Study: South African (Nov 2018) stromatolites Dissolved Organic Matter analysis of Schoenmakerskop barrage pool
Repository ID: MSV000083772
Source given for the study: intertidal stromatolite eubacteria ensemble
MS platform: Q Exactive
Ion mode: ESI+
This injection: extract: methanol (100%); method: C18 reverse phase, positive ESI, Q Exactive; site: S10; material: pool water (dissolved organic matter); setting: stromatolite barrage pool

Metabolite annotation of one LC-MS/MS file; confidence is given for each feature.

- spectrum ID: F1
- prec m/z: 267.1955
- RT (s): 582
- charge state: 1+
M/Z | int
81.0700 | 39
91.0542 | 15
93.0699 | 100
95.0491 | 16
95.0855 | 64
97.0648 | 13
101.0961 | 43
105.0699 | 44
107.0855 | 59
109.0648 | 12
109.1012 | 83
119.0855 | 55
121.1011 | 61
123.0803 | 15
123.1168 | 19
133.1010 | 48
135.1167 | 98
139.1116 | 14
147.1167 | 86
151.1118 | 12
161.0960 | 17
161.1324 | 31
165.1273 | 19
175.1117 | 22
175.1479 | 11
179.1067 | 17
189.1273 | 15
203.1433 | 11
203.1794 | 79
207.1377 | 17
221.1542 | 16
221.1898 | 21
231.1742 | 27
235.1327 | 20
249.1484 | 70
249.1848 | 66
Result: Ion formula C16H27O3+; adduct and structure open. (p = 1.00).
Fragment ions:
- 81.0700 C6H9+
- 91.0542 C7H7+
- 93.0699 C7H9+
- 95.0491 C6H7O+
- 95.0855 C7H11+
- 97.0648 C6H9O+
- 101.0961 C6H13O+
- 105.0699 C8H9+
- 107.0855 C8H11+
- 109.0648 C7H9O+
- 109.1012 C8H13+
- 119.0855 C9H11+
- 123.0803 C8H11O+
- 123.1168 C9H15+
- 133.1010 C10H13+
- 135.1167 C10H15+
- 139.1116 C9H15O+
- 147.1167 C11H15+
- 151.1118 C10H15O+
- 161.1324 C12H17+
- 165.1273 C11H17O+
- 175.1479 C13H19+ loss of C3H8O3
- 179.1067 C11H15O2+ loss of C5H12O
- 189.1273 C13H17O+ loss of C3H10O2
- 203.1433 C14H19O+ loss of C2H8O2
- 203.1794 C15H23+ loss of CH2O2 + H2O
- 207.1377 C13H19O2+ loss of C3H8O
- 221.1542 C14H21O2+ loss of C2H6O
- 221.1898 C15H25O+ loss of CH2O2
- 231.1742 C16H23O+ loss of 2 H2O
- 249.1848 C16H25O2+ loss of H2O

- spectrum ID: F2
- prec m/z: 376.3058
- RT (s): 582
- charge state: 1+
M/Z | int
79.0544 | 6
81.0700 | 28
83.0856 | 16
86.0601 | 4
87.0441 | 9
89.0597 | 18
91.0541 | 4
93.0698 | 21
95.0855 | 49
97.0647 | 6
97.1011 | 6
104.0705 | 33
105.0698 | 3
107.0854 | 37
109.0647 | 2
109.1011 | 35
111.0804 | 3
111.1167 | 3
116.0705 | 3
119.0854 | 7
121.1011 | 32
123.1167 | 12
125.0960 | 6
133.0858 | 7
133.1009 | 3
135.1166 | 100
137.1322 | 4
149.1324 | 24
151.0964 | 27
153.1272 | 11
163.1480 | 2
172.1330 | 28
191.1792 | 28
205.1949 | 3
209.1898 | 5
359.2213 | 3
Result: Ion formula C20H42NO5+; adduct and structure open. (p = 0.93).
Fragment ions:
- 79.0544 C6H7+
- 81.0700 C6H9+
- 83.0856 C6H11+
- 87.0441 C4H7O2+
- 91.0541 C7H7+
- 93.0698 C7H9+
- 95.0855 C7H11+
- 97.0647 C6H9O+
- 97.1011 C7H13+
- 107.0854 C8H11+
- 109.1011 C8H13+
- 119.0854 C9H11+
- 123.1167 C9H15+
- 125.0960 C8H13O+
- 135.1166 C10H15+
- 149.1324 C11H17+
- 151.0964 C6H15O4+
- 153.1272 C10H17O+
- 172.1330 C9H18NO2+
- 191.1792 C14H23+

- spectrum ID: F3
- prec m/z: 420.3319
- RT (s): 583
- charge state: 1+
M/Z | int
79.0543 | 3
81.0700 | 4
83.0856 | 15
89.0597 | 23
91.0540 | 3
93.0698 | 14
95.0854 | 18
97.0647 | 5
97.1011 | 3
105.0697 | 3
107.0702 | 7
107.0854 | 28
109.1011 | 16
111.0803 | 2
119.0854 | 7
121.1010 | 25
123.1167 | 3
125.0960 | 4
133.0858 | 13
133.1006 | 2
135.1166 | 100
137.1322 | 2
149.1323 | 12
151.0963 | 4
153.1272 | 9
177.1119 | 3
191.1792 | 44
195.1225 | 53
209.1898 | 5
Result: Likely formula C22H42O6 ([M+NH4]+, ion C22H46NO6+). (p = 0.91).
Fragment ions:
- 81.0700 C6H9+
- 83.0856 C6H11+
- 93.0698 C7H9+
- 95.0854 C7H11+
- 97.0647 C6H9O+
- 107.0702 C4H11O3+
- 107.0854 C8H11+
- 109.1011 C8H13+
- 119.0854 C9H11+
- 135.1166 C10H15+
- 149.1323 C11H17+
- 153.1272 C10H17O+
- 191.1792 C14H23+
- 195.1225 C8H19O5+
- 209.1898 C14H25O+

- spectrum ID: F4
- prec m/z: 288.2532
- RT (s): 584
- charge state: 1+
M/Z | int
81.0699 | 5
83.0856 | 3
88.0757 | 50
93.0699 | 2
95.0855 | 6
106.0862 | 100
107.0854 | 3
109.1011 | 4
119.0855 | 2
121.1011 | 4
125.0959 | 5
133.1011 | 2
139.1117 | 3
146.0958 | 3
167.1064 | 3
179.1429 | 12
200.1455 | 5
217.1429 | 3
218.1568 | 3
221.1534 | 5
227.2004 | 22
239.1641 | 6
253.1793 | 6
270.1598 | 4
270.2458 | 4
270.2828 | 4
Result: Likely formula C16H33NO3 ([M+H]+, ion C16H34NO3+). (p = 0.95).
Candidates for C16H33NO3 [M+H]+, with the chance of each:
- Lauryl diethanolamide, CCCCCCCCCCCC(=O)N(CCO)CCO (42%)
- not listed (58%)
Fragment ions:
- 81.0699 C6H9+
- 88.0757 C4H10NO+
- 95.0855 C7H11+
- 106.0862 C4H12NO2+
- 109.1011 C8H13+
- 125.0959 C8H13O+
- 227.2004 C14H27O2+ loss of C2H7NO

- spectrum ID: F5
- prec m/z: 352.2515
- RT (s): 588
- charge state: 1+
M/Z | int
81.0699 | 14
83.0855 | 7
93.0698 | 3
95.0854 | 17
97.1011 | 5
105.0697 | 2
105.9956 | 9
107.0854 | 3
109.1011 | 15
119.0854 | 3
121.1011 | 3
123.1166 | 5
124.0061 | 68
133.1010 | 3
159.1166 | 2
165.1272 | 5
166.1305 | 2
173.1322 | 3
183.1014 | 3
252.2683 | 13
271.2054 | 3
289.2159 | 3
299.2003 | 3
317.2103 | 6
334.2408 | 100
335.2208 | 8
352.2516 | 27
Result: Likely formula C17H37NO4S ([M+H]+, ion C17H38NO4S+). (p = 0.94).
Fragment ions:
- 81.0699 C6H9+
- 83.0855 C6H11+
- 95.0854 C7H11+
- 97.1011 C7H13+
- 105.9956 C2H4NO2S+
- 109.1011 C8H13+
- 123.1166 C9H15+
- 124.0061 C2H6NO3S+
- 165.1272 C11H17O+
- 252.2683 C17H34N+ loss of H4O4S
- 334.2408 C17H36NO3S+ loss of H2O
- 352.2516 C17H38NO4S+ (precursor)

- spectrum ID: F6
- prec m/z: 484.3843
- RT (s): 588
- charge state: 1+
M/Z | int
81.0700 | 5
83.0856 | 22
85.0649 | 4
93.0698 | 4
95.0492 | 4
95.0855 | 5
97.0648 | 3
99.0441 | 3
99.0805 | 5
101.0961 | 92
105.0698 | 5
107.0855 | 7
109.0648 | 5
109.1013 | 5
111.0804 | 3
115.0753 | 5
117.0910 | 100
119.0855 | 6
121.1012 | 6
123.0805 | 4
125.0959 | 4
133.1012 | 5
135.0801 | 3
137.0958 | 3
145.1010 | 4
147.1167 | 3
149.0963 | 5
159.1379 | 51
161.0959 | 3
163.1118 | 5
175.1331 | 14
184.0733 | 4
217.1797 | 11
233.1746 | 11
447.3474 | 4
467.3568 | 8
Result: Likely formula C24H50O8 ([M+NH4]+, ion C24H54NO8+). (p = 0.93).
Candidates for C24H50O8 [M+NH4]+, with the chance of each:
- CCCOC(C)COC(C)COC(C)COC(C)COC(C)COC(C)COC(C)CO (20%)
- CC(O)COC(C)COC(C)COC(C)COC(C)COC(C)COC(C)COC(C)C (in silico) (14%)
- not listed (66%)
Fragment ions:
- 81.0700 C6H9+
- 83.0856 C6H11+
- 93.0698 C7H9+
- 95.0855 C7H11+
- 99.0805 C6H11O+
- 101.0961 C6H13O+
- 105.0698 C8H9+
- 107.0855 C8H11+
- 109.0648 C7H9O+
- 109.1013 C8H13+
- 115.0753 C6H11O2+
- 117.0910 C6H13O2+
- 119.0855 C9H11+
- 133.1012 C10H13+
- 149.0963 C10H13O+
- 159.1379 C9H19O2+
- 163.1118 C11H15O+
- 175.1331 C9H19O3+
- 217.1797 C12H25O3+
- 233.1746 C12H25O4+
- 467.3568 C24H51O8+ loss of NH3

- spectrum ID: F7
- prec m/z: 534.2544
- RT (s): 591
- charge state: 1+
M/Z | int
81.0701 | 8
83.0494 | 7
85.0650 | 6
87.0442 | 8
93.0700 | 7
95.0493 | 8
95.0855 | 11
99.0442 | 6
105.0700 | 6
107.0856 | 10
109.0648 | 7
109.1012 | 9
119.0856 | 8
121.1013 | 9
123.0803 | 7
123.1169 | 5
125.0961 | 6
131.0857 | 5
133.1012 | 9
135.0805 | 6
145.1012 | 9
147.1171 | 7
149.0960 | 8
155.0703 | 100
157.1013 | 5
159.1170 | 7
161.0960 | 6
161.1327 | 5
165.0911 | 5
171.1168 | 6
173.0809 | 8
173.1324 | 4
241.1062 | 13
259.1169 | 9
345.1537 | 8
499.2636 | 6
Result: Likely formula C24H36O12 ([M+NH4]+, ion C24H40NO12+). (p = 0.96).
Candidates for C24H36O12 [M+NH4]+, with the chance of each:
- CC1CC(=O)OC(C)CC(=O)OC(C)CC(=O)OC(C)CC(=O)OC(C)CC(=O)OC(C)CC(=O)O1 (37%)
- not listed (63%)
Fragment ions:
- 81.0701 C6H9+
- 83.0494 C5H7O+
- 85.0650 C5H9O+
- 87.0442 C4H7O2+
- 93.0700 C7H9+
- 95.0493 C6H7O+
- 95.0855 C7H11+
- 99.0442 C5H7O2+
- 105.0700 C8H9+
- 107.0856 C8H11+
- 109.0648 C7H9O+
- 109.1012 C8H13+
- 119.0856 C9H11+
- 123.0803 C8H11O+
- 123.1169 C9H15+
- 125.0961 C8H13O+
- 131.0857 C10H11+
- 133.1012 C10H13+
- 135.0805 C9H11O+
- 145.1012 C11H13+
- 147.1171 C11H15+
- 149.0960 C10H13O+
- 155.0703 C8H11O3+
- 157.1013 C12H13+
- 159.1170 C12H15+
- 161.0960 C11H13O+
- 161.1327 C12H17+
- 165.0911 C10H13O2+
- 171.1168 C13H15+
- 173.0809 C8H13O4+
- 173.1324 C13H17+
- 241.1062 C12H17O5+
- 259.1169 C12H19O6+
- 345.1537 C16H25O8+

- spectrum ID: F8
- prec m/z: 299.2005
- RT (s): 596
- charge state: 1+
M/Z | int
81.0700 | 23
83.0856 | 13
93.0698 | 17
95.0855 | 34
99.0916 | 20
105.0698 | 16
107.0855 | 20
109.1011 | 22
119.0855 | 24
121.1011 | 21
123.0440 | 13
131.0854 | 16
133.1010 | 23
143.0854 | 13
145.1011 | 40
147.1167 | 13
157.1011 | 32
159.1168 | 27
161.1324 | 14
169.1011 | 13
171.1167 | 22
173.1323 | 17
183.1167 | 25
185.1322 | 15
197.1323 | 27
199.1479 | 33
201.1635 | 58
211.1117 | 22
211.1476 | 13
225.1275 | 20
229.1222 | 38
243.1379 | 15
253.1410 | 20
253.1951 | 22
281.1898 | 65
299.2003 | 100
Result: Ion formula C20H27O2+; adduct and structure open. (p = 1.00).
Candidates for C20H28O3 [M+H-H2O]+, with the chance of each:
- hydroxyretinoate, CC(C=CC1=C(C)C(O)CCC1(C)C)=CC=CC(C)=CC(=O)O (16%)
- 18-hydroxyretinoate, CC(C=CC1=C(CO)CCCC1(C)C)=CC=CC(C)=CC(=O)O (13%)
- CC(C=CC=C(C)C1C=C2C(C)(C)CCCC2(C)O1)=CC(=O)O (13%)
- not listed (58%)
Fragment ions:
- 81.0700 C6H9+
- 83.0856 C6H11+
- 93.0698 C7H9+
- 95.0855 C7H11+
- 105.0698 C8H9+
- 107.0855 C8H11+
- 109.1011 C8H13+
- 119.0855 C9H11+
- 123.0440 C7H7O2+
- 131.0854 C10H11+
- 133.1010 C10H13+
- 143.0854 C11H11+
- 145.1011 C11H13+
- 147.1167 C11H15+
- 157.1011 C12H13+
- 159.1168 C12H15+
- 161.1324 C12H17+
- 169.1011 C13H13+
- 171.1167 C13H15+
- 173.1323 C13H17+
- 183.1167 C14H15+
- 185.1322 C14H17+
- 197.1323 C15H17+
- 199.1479 C15H19+
- 201.1635 C15H21+ loss of C5H6O2
- 211.1117 C15H15O+ loss of C5H12O
- 211.1476 C16H19+ loss of C4H8O2
- 225.1275 C16H17O+ loss of C4H10O
- 229.1222 C15H17O2+ loss of C5H10
- 243.1379 C16H19O2+ loss of C4H8
- 253.1951 C19H25+ loss of CH2O2
- 281.1898 C20H25O+ loss of H2O
- 299.2003 C20H27O2+ (precursor)

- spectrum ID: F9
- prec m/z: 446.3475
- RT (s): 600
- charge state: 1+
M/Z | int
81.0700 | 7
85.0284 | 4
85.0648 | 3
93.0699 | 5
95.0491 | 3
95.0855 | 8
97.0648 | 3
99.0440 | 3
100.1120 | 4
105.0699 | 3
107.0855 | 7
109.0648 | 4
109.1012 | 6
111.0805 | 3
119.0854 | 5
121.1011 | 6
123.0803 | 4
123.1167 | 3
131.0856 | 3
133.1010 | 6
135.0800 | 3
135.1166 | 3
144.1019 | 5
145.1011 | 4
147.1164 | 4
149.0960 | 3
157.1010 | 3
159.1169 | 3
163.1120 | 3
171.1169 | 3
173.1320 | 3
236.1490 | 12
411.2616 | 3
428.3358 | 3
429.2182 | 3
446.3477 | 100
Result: Lipid: LDGTS 14:0 (C24H47NO6, [M+H]+).
Fragment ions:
- 81.0700 C6H9+
- 85.0284 C4H5O2+
- 85.0648 C5H9O+
- 93.0699 C7H9+
- 95.0491 C6H7O+
- 95.0855 C7H11+
- 97.0648 C6H9O+
- 99.0440 C5H7O2+
- 100.1120 C6H14N+
- 105.0699 C8H9+
- 107.0855 C8H11+
- 109.0648 C7H9O+
- 109.1012 C8H13+
- 111.0805 C7H11O+
- 119.0854 C9H11+
- 123.0803 C8H11O+
- 123.1167 C9H15+
- 131.0856 C10H11+
- 133.1010 C10H13+
- 135.0800 C9H11O+
- 135.1166 C10H15+
- 144.1019 C7H14NO2+
- 145.1011 C11H13+
- 147.1164 C11H15+
- 149.0960 C10H13O+
- 157.1010 C12H13+
- 159.1169 C12H15+
- 163.1120 C11H15O+
- 171.1169 C13H15+
- 173.1320 C13H17+
- 236.1490 C10H22NO5+
- 428.3358 C24H46NO5+ loss of H2O
- 446.3477 C24H48NO6+ (precursor)

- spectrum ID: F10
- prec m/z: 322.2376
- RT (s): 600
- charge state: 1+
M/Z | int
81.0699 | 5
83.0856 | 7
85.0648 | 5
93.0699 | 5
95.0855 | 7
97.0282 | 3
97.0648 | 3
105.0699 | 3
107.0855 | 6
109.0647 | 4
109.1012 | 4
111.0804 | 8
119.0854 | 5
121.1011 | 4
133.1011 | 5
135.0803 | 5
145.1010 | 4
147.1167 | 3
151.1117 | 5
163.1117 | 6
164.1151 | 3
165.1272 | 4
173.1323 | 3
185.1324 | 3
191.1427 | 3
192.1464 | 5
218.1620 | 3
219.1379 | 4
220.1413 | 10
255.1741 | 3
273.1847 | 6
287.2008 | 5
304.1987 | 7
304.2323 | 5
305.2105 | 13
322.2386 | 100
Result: Likely formula C19H28O3 ([M+NH4]+, ion C19H32NO3+). (p = 0.90).
Fragment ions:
- 81.0699 C6H9+
- 83.0856 C6H11+
- 85.0648 C5H9O+
- 93.0699 C7H9+
- 95.0855 C7H11+
- 97.0282 C5H5O2+
- 97.0648 C6H9O+
- 105.0699 C8H9+
- 107.0855 C8H11+
- 109.0647 C7H9O+
- 109.1012 C8H13+
- 111.0804 C7H11O+
- 119.0854 C9H11+
- 133.1011 C10H13+
- 135.0803 C9H11O+
- 145.1010 C11H13+
- 147.1167 C11H15+
- 151.1117 C10H15O+
- 163.1117 C11H15O+
- 165.1272 C11H17O+
- 173.1323 C13H17+
- 191.1427 C13H19O+
- 219.1379 C14H19O2+
- 255.1741 C18H23O+ loss of CH9NO2
- 273.1847 C18H25O2+ loss of CH7NO
- 287.2008 C19H27O2+ loss of H2O + NH3
- 305.2105 C19H29O3+ loss of NH3
- 322.2386 C19H32NO3+ (precursor)

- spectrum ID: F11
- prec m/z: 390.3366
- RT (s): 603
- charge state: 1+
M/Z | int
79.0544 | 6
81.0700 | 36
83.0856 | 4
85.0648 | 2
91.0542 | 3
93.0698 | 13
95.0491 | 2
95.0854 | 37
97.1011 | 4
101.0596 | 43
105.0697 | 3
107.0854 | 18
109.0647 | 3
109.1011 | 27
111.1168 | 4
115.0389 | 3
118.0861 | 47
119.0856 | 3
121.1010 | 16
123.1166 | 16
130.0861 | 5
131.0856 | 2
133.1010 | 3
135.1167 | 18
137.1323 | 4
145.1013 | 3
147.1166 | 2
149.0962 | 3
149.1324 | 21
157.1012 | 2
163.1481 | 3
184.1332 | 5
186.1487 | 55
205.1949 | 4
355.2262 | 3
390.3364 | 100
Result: Likely formula C25H43NO2 ([M+H]+, ion C25H44NO2+). (p = 0.90).
Fragment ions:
- 79.0544 C6H7+
- 81.0700 C6H9+
- 83.0856 C6H11+
- 85.0648 C5H9O+
- 91.0542 C7H7+
- 93.0698 C7H9+
- 95.0491 C6H7O+
- 95.0854 C7H11+
- 97.1011 C7H13+
- 101.0596 C5H9O2+
- 105.0697 C8H9+
- 107.0854 C8H11+
- 109.0647 C7H9O+
- 109.1011 C8H13+
- 111.1168 C8H15+
- 118.0861 C5H12NO2+
- 119.0856 C9H11+
- 123.1166 C9H15+
- 130.0861 C6H12NO2+
- 131.0856 C10H11+
- 133.1010 C10H13+
- 135.1167 C10H15+
- 137.1323 C10H17+
- 145.1013 C11H13+
- 147.1166 C11H15+
- 149.0962 C10H13O+
- 149.1324 C11H17+
- 157.1012 C12H13+
- 163.1481 C12H19+
- 184.1332 C10H18NO2+
- 186.1487 C10H20NO2+
- 205.1949 C15H25+
- 390.3364 C25H44NO2+ (precursor)

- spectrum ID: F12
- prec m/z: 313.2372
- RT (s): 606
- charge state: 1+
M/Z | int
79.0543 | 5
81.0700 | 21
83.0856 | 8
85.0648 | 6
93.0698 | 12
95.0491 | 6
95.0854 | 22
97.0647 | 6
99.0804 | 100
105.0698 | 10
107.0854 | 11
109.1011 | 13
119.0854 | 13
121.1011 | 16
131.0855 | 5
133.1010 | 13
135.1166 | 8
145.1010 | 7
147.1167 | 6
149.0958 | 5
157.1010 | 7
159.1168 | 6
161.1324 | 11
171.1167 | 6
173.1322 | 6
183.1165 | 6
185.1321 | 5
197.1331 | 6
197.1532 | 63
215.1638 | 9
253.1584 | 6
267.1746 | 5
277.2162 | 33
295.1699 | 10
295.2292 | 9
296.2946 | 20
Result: Ion formula C18H33O4+; adduct and structure open. (p = 1.00).
Fragment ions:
- 79.0543 C6H7+
- 81.0700 C6H9+
- 83.0856 C6H11+
- 85.0648 C5H9O+
- 93.0698 C7H9+
- 95.0491 C6H7O+
- 95.0854 C7H11+
- 97.0647 C6H9O+
- 99.0804 C6H11O+
- 105.0698 C8H9+
- 107.0854 C8H11+
- 109.1011 C8H13+
- 119.0854 C9H11+
- 131.0855 C10H11+
- 133.1010 C10H13+
- 135.1166 C10H15+
- 145.1010 C11H13+
- 147.1167 C11H15+
- 149.0958 C10H13O+
- 157.1010 C12H13+
- 159.1168 C12H15+
- 161.1324 C12H17+
- 171.1167 C13H15+
- 197.1331 C15H17+
- 197.1532 C12H21O2+
- 215.1638 C12H23O3+ loss of C6H10O
- 277.2162 C18H29O2+ loss of 2 H2O
